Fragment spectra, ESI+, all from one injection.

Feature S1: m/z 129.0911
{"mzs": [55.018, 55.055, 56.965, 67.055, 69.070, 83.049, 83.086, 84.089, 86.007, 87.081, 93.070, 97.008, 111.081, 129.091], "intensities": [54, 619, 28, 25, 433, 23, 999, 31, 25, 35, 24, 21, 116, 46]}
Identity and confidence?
Likely formula C7H12O2 ([M+H]+, ion C7H13O2+). Class: Lactones. (p = 0.94). Observed at 1.8 min.
Annotated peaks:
  55.018 C3H3O+
  55.055 C4H7+
  69.070 C5H9+
  83.086 C6H11+
  111.081 C7H11O+
  129.091 C7H13O2+ (precursor)
Possible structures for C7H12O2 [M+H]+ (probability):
  CCC1CCCC(=O)O1 4%
  4-butan-2-yloxetan-2-one, CCC(C)C1CC(=O)O1 4%
  CC1CCC(=O)OC1C 4%
  something else 88%

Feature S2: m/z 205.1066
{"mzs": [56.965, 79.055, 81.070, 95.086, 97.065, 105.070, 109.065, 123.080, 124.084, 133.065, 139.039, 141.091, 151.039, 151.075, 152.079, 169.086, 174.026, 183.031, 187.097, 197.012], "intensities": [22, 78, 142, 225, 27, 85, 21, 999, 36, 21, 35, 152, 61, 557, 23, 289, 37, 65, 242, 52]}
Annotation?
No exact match. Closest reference: Hydroxysebacic acid, O=C(O)CCCCCCC(O)CC(=O)O ([M+H]+ 219.1227), shifted by -14.0157 (-CH2). (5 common, 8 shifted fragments) That gives C9H16O5 ([M+H]+). The link is tentative. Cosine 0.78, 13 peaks. Observed at 1.6 min.
Annotated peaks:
  79.055 C6H7+
  81.070 C6H9+
  95.086 C7H11+
  105.070 C8H9+
  109.065 C7H9O+
  133.065 C9H9O+
  141.091 C8H13O2+
  151.075 C9H11O2+
  169.086 C9H13O3+
  187.097 C9H15O4+

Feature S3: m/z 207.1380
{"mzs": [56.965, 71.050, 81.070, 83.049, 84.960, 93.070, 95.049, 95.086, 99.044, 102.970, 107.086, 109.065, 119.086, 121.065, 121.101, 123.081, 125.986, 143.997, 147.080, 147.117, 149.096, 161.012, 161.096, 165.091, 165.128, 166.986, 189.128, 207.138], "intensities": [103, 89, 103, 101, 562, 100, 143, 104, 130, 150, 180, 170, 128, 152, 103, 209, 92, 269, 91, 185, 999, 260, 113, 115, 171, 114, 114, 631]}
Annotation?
The ion is C13H19O2+. (p = 1.00). Observed at 1.4 min.
Annotated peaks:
  71.050 C4H7O+
  81.070 C6H9+
  83.049 C5H7O+
  93.070 C7H9+
  95.049 C6H7O+
  95.086 C7H11+
  99.044 C5H7O2+
  107.086 C8H11+
  109.065 C7H9O+
  119.086 C9H11+
  121.065 C8H9O+
  147.080 C10H11O+
  147.117 C11H15+
  161.096 C11H13O+
  165.091 C10H13O2+
  165.128 C11H17O+
  189.128 C13H17O+
  207.138 C13H19O2+ (precursor)

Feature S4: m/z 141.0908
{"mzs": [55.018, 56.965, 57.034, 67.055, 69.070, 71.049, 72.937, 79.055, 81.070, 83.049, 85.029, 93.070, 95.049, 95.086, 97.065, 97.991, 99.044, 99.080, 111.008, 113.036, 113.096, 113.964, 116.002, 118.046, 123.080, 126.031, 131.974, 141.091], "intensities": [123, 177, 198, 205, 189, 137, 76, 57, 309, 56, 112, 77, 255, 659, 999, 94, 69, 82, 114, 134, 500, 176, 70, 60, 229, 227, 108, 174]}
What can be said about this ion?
The ion is C8H13O2+. (p = 1.00). Observed at 1.8 min.
Annotated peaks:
  55.018 C3H3O+
  57.034 C3H5O+
  67.055 C5H7+
  69.070 C5H9+
  71.049 C4H7O+
  79.055 C6H7+
  81.070 C6H9+
  83.049 C5H7O+
  85.029 C4H5O2+
  93.070 C7H9+
  95.049 C6H7O+
  95.086 C7H11+
  97.065 C6H9O+
  99.044 C5H7O2+
  99.080 C6H11O+
  113.096 C7H13O+
  141.091 C8H13O2+ (precursor)
Possible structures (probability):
  3-(oxan-2-yl)propanoic acid, O=C(O)CCC1CCCCO1 as [M+H-H2O]+ 10%
  Dimedone, CC1(C)CC(=O)CC(=O)C1 as [M+H]+ 10%
  5-(1-hydroxy-2-methylpropyl)oxolan-2-one, CC(C)C(O)C1CCC(=O)O1 as [M+H-H2O]+ 6%
  something else 74%

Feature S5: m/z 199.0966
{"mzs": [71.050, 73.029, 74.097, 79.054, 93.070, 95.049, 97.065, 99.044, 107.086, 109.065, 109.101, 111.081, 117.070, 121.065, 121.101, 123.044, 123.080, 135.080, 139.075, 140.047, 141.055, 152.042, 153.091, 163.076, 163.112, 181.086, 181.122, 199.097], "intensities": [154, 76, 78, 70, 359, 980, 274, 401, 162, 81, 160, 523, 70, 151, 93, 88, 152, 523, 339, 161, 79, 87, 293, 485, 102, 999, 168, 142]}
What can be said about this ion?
The ion is C10H15O4+. (p = 1.00). Observed at 1.8 min.
Annotated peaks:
  71.050 C4H7O+
  73.029 C3H5O2+
  79.054 C6H7+
  93.070 C7H9+
  95.049 C6H7O+
  97.065 C6H9O+
  99.044 C5H7O2+
  107.086 C8H11+
  109.065 C7H9O+
  109.101 C8H13+
  111.081 C7H11O+
  117.070 C9H9+
  121.065 C8H9O+
  123.044 C7H7O2+
  139.075 C8H11O2+
  140.047 C7H8O3+•
  141.055 C7H9O3+
  153.091 C9H13O2+
  163.076 C10H11O2+
  181.086 C10H13O3+
  199.097 C10H15O4+ (precursor)

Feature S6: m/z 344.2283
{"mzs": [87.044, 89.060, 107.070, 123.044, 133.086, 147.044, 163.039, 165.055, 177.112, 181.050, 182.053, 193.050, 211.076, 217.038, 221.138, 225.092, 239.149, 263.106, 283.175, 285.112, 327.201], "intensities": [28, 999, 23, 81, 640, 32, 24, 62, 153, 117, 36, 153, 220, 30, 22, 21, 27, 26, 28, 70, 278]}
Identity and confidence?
[M+NH4]+ of C14H30O8: heptaethylene glycol, OCCOCCOCCOCCOCCOCCOCCO. (p = 0.92). Observed at 1.7 min.
Annotated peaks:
  89.060 C4H9O2+
  123.044 C7H7O2+
  165.055 C9H9O3+
  177.112 C8H17O4+
  327.201 C14H31O8+
Possible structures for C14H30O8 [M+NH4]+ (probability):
  heptaethylene glycol, OCCOCCOCCOCCOCCOCCOCCO 92%
  something else 8%

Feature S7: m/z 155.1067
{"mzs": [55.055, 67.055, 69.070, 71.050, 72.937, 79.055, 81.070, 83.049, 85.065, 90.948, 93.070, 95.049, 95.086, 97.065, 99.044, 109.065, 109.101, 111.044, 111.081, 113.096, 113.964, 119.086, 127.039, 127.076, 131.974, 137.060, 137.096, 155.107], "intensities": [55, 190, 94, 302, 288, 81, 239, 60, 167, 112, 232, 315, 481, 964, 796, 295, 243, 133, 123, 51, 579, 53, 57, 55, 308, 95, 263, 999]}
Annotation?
The ion is C9H15O2+. Possibly formed in the source. (p = 1.00). Observed at 1.5 min.
Annotated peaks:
  55.055 C4H7+
  67.055 C5H7+
  69.070 C5H9+
  71.050 C4H7O+
  79.055 C6H7+
  81.070 C6H9+
  83.049 C5H7O+
  85.065 C5H9O+
  93.070 C7H9+
  95.049 C6H7O+
  95.086 C7H11+
  97.065 C6H9O+
  99.044 C5H7O2+
  109.065 C7H9O+
  109.101 C8H13+
  111.044 C6H7O2+
  111.081 C7H11O+
  113.096 C7H13O+
  119.086 C9H11+
  127.076 C7H11O2+
  137.096 C9H13O+
  155.107 C9H15O2+ (precursor)

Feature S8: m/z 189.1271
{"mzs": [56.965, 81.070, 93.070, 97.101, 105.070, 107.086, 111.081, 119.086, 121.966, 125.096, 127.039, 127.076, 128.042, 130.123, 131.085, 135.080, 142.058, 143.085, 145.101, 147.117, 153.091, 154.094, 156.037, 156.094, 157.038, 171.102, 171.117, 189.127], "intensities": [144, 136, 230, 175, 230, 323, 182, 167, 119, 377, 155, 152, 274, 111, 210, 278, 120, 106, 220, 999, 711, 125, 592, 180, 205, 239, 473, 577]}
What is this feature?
The ion is C13H17O+. (p = 0.99). Observed at 1.7 min.
Annotated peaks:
  81.070 C6H9+
  93.070 C7H9+
  97.101 C7H13+
  105.070 C8H9+
  107.086 C8H11+
  111.081 C7H11O+
  119.086 C9H11+
  131.085 C10H11+
  143.085 C11H11+
  145.101 C11H13+
  147.117 C11H15+
  156.094 C12H12+•
  171.117 C13H15+
  189.127 C13H17O+ (precursor)

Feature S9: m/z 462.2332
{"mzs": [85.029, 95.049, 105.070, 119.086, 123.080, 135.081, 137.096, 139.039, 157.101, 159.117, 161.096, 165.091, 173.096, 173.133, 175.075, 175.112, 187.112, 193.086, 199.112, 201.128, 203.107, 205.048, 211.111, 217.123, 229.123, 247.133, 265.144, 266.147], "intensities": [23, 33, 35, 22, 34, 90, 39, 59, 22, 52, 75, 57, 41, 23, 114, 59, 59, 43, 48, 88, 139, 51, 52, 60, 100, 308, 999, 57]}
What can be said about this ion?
Likely formula C21H32O10 ([M+NH4]+, ion C21H36NO10+). (p = 0.99). Observed at 1.6 min.
Annotated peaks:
  139.039 C7H7O3+
  159.117 C12H15+
  161.096 C11H13O+
  165.091 C10H13O2+
  173.096 C12H13O+
  175.075 C11H11O2+
  175.112 C12H15O+
  187.112 C13H15O+
  193.086 C11H13O3+
  199.112 C14H15O+
  201.128 C14H17O+
  203.107 C13H15O2+
  211.111 C15H15O+
  217.123 C14H17O2+
  229.123 C15H17O2+
  247.133 C15H19O3+
  265.144 C15H21O4+
Possible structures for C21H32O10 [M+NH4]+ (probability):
  dihydrophaseic acid 4-O-glucoside, CC(C=CC1(O)C2(C)COC1(C)CC(OC1OC(CO)C(O)C(O)C1O)C2)=CC(=O)O 28%
  CC1C2(OC3OC(CO)C(O)C(O)C3O)CC34CC(=O)OC3(CC(O)C4C)C1(C)CO2 5%
  something else 67%

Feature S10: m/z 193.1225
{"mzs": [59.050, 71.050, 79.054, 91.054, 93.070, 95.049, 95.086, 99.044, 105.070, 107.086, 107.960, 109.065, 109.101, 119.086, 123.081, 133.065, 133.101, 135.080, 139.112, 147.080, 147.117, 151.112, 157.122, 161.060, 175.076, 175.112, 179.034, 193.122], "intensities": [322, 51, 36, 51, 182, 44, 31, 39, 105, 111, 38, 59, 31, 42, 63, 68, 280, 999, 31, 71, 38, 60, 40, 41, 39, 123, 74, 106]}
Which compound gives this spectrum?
The ion is C12H17O2+. (p = 1.00). Observed at 1.8 min.
Annotated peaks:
  59.050 C3H7O+
  71.050 C4H7O+
  91.054 C7H7+
  93.070 C7H9+
  95.049 C6H7O+
  105.070 C8H9+
  107.086 C8H11+
  109.065 C7H9O+
  119.086 C9H11+
  133.065 C9H9O+
  147.080 C10H11O+
  151.112 C10H15O+
  175.112 C12H15O+
  193.122 C12H17O2+ (precursor)

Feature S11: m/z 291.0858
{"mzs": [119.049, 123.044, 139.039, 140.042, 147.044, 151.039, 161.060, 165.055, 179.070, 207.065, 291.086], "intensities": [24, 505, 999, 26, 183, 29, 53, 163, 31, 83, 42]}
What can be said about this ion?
[M+H]+ of epicatechin (C15H14O6); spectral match. Oc1cc(O)c2c(c1)OC(c1ccc(O)c(O)c1)C(O)C2 Could also be 3`,4,4`,5,7-Pentahydroxyflavan (Oc1cc(O)c2c(c1)OC(c1ccc(O)c(O)c1)CC2O). Observed at 1.8 min.
Annotated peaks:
  119.049 C8H7O+
  123.044 C7H7O2+
  139.039 C7H7O3+
  147.044 C9H7O2+
  151.039 C8H7O3+
  161.060 C10H9O2+
  165.055 C9H9O3+
  179.070 C10H11O3+
  207.065 C11H11O4+
  291.086 C15H15O6+ (precursor)

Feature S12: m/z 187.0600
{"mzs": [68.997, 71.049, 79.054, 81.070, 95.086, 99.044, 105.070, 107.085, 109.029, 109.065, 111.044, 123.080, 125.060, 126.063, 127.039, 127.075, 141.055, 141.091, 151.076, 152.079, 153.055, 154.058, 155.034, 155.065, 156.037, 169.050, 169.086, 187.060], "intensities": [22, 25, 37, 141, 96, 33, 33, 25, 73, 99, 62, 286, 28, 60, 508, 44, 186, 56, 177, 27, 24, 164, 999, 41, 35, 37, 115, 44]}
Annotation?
Likely formula C8H10O5 ([M+H]+, ion C8H11O5+). (p = 0.81). Observed at 1.6 min.
Annotated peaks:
  81.070 C6H9+
  109.029 C6H5O2+
  109.065 C7H9O+
  111.044 C6H7O2+
  127.039 C6H7O3+
  141.055 C7H9O3+
  155.034 C7H7O4+
  187.060 C8H11O5+ (precursor)
Possible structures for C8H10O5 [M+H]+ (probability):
  methyl 2-(3-methoxy-5-oxo-2H-furan-2-yl)acetate, COC(=O)CC1OC(=O)C=C1OC 18%
  something else 82%

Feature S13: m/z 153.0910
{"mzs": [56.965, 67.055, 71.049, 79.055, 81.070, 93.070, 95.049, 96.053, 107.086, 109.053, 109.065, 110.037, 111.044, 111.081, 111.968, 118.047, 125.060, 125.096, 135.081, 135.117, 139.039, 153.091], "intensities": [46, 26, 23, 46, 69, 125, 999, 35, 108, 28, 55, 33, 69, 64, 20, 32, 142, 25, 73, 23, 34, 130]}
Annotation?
The ion is C9H13O2+. (p = 1.00). Observed at 1.7 min.
Annotated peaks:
  79.055 C6H7+
  81.070 C6H9+
  93.070 C7H9+
  95.049 C6H7O+
  107.086 C8H11+
  109.065 C7H9O+
  111.044 C6H7O2+
  111.081 C7H11O+
  125.060 C7H9O2+
  153.091 C9H13O2+ (precursor)

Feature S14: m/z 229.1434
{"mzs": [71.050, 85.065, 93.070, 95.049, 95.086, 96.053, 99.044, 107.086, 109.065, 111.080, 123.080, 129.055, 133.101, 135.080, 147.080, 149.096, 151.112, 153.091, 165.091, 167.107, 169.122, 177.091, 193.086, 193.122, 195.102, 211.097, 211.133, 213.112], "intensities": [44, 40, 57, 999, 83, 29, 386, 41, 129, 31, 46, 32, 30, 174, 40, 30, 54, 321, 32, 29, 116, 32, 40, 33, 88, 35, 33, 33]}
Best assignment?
Likely formula C12H20O4 ([M+H]+, ion C12H21O4+). (p = 0.94). Observed at 1.7 min.
Annotated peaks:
  71.050 C4H7O+
  85.065 C5H9O+
  93.070 C7H9+
  95.049 C6H7O+
  95.086 C7H11+
  99.044 C5H7O2+
  107.086 C8H11+
  109.065 C7H9O+
  147.080 C10H11O+
  151.112 C10H15O+
  153.091 C9H13O2+
  169.122 C10H17O2+
  195.102 C11H15O3+

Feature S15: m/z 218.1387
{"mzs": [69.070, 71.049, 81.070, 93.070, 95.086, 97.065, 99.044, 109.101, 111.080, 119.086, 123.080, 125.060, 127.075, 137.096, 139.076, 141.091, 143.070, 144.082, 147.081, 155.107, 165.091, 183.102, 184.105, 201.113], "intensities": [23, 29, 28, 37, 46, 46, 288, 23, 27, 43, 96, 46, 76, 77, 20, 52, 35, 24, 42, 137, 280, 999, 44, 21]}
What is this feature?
Likely formula C10H16O4 ([M+NH4]+, ion C10H20NO4+). (p = 0.98). Observed at 1.7 min.
Annotated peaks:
  95.086 C7H11+
  97.065 C6H9O+
  99.044 C5H7O2+
  119.086 C9H11+
  125.060 C7H9O2+
  127.075 C7H11O2+
  137.096 C9H13O+
  141.091 C8H13O2+
  147.081 C10H11O+
  155.107 C9H15O2+
  165.091 C10H13O2+
  183.102 C10H15O3+
Possible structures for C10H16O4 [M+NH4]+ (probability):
  6,9-dioxo-decanoic acid, CC(=O)CCC(=O)CCCCC(=O)O 18%
  something else 82%

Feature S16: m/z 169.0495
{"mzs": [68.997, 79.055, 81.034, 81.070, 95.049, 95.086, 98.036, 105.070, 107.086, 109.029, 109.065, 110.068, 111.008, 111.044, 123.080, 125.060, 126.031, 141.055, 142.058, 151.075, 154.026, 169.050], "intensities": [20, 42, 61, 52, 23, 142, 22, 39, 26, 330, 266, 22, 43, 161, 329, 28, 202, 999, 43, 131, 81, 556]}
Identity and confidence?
Likely formula C8H8O4 ([M+H]+, ion C8H9O4+). (p = 0.97). Observed at 1.5 min.
Annotated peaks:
  79.055 C6H7+
  81.034 C5H5O+
  81.070 C6H9+
  109.029 C6H5O2+
  111.008 C5H3O3+
  111.044 C6H7O2+
  126.031 C6H6O3+•
  141.055 C7H9O3+
  169.050 C8H9O4+ (precursor)
Possible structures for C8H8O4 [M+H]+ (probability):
  2,6-Dimethoxyquinone, COC1=CC(=O)C=C(OC)C1=O 18%
  2,5-Dimethoxy-1,4-benzoquinone, COC1=CC(=O)C(OC)=CC1=O 14%
  4,5-dimethoxycyclohexa-3,5-diene-1,2-dione, COC1=CC(=O)C(=O)C=C1OC 5%
  3,5-dimethoxycyclohexa-3,5-diene-1,2-dione, COC1=CC(=O)C(=O)C(OC)=C1 4%
  something else 59%

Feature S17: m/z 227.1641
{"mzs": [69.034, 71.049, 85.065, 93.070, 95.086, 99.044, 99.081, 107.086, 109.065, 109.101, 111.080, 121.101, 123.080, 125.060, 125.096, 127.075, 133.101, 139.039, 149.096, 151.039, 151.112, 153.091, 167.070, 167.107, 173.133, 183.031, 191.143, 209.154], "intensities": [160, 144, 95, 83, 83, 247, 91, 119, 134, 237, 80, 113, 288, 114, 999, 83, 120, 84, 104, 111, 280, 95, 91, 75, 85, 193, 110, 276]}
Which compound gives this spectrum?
The ion is C13H23O3+. (p = 1.00). Observed at 1.6 min.
Annotated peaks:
  69.034 C4H5O+
  71.049 C4H7O+
  85.065 C5H9O+
  93.070 C7H9+
  95.086 C7H11+
  99.044 C5H7O2+
  99.081 C6H11O+
  107.086 C8H11+
  109.065 C7H9O+
  109.101 C8H13+
  111.080 C7H11O+
  125.060 C7H9O2+
  127.075 C7H11O2+
  151.112 C10H15O+
  153.091 C9H13O2+
  167.107 C10H15O2+
  173.133 C13H17+
  191.143 C13H19O+
  209.154 C13H21O2+

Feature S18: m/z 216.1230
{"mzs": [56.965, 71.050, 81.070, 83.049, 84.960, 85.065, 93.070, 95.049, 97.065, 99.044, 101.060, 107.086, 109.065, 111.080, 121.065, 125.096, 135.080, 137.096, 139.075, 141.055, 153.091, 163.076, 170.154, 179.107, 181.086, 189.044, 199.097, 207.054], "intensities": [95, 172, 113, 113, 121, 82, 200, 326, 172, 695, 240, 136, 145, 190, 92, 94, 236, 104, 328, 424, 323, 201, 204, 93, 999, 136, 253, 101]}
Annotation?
Likely formula C10H14O4 ([M+NH4]+, ion C10H18NO4+). (p = 0.99). Observed at 1.6 min.
Annotated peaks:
  71.050 C4H7O+
  81.070 C6H9+
  83.049 C5H7O+
  85.065 C5H9O+
  93.070 C7H9+
  95.049 C6H7O+
  97.065 C6H9O+
  99.044 C5H7O2+
  101.060 C5H9O2+
  107.086 C8H11+
  109.065 C7H9O+
  111.080 C7H11O+
  121.065 C8H9O+
  137.096 C9H13O+
  139.075 C8H11O2+
  141.055 C7H9O3+
  153.091 C9H13O2+
  163.076 C10H11O2+
  181.086 C10H13O3+
  199.097 C10H15O4+
Possible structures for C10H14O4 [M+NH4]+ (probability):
  1-(2-methyl-5-oxooxolan-2-yl)pentane-1,4-dione, CC(=O)CCC(=O)C1(C)CCC(=O)O1 20%
  something else 80%

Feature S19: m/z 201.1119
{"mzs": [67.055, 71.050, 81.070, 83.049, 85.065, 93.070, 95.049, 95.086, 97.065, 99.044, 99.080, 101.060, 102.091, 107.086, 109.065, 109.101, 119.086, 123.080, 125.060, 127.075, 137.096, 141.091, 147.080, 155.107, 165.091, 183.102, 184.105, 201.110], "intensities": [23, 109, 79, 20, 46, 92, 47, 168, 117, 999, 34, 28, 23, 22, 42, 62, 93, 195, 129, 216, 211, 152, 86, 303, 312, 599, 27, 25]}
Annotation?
Likely formula C10H16O4 ([M+H]+, ion C10H17O4+). (p = 0.91). Observed at 1.5 min.
Annotated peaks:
  71.050 C4H7O+
  81.070 C6H9+
  85.065 C5H9O+
  93.070 C7H9+
  95.049 C6H7O+
  95.086 C7H11+
  97.065 C6H9O+
  99.044 C5H7O2+
  109.065 C7H9O+
  109.101 C8H13+
  119.086 C9H11+
  125.060 C7H9O2+
  127.075 C7H11O2+
  137.096 C9H13O+
  141.091 C8H13O2+
  147.080 C10H11O+
  155.107 C9H15O2+
  165.091 C10H13O2+
  183.102 C10H15O3+
  201.110 C10H17O4+ (precursor)
Possible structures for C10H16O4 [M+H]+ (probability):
  6,9-dioxo-decanoic acid, CC(=O)CCC(=O)CCCCC(=O)O 31%
  something else 69%

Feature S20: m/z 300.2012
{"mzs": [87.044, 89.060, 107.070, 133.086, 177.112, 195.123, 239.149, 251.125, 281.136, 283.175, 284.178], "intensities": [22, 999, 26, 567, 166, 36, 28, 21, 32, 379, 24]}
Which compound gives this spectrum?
[M+NH4]+ of C12H26O7: Hexaethylene glycol, OCCOCCOCCOCCOCCOCCO. (p = 0.94). Observed at 1.6 min.
Annotated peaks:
  89.060 C4H9O2+
  283.175 C12H27O7+
Possible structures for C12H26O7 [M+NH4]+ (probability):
  Hexaethylene glycol, OCCOCCOCCOCCOCCOCCO 94%
  something else 6%

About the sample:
Organism: Homo sapiens
Acquired on: Q Exactive
Preparation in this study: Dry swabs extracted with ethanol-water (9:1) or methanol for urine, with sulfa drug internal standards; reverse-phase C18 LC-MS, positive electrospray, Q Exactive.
Material: arm skin
Extract: ethanol-water (9:1)
Clinical group: healthy
Method: C18 positive ESI, Q Exactive
Study: Amerindians UrbanizationGradient
